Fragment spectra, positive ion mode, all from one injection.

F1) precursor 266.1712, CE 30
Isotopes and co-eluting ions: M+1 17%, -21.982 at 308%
strong (>30%): 266.171 [C13H25NNaO3+ (precursor)]
weak (<5%): 57.070 [C4H9+] 69.070 [C5H9+] 81.070 [C6H9+] 83.086 [C6H11+] 84.081 [C5H10N+] 95.085 [C7H11+] 123.117 [C9H15+] 124.112 [C8H14N+] 136.051
Interpretation: C13H25NNaO3+; most likely C13H25NO3 as [M+Na]+. No structure assigned. Another ion of the same compound would help confirm this. Estimated probability 0.92. tR 628 s.

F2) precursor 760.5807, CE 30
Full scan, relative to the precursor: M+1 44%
strong (>30%): 184.073 [C5H15NO4P+]
medium (5-30%): 86.097 [C5H12N+]
weak (<5%): 124.999 185.076 760.580 [C42H83NO8P+ (precursor)]
Interpretation: Fragments are those of a phosphatidylcholine. Mass fits PC 34:1, C42H82NO8P, as [M+H]+. Only the total of carbons and double bonds is known. tR 628 s.

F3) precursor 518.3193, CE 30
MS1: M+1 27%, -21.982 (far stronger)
strong (>30%): 104.107 [C5H14NO+] 459.246 518.320 [C24H50NNaO7P+ (precursor)]
medium (5-30%): 86.097 [C5H12N+] 146.981 [C2H5NaO4P+] 313.272 460.249
weak (<5%): 51.028 105.110
Interpretation: C24H50NO7P, seen as [M+Na]+: LPC 16:0. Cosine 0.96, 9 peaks. tR 628 s.

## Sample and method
Organism or sample type: Homo sapiens
Sample metadata: strain: RKO; time: 72 h pyruvate deprivation; method: positive mode, HSS T3 reversed phase; material: colorectal cancer cells; treatment: nicotinamide 10 mM for 6 h, then pyruvate deprivation; genotype: wild-type
Study: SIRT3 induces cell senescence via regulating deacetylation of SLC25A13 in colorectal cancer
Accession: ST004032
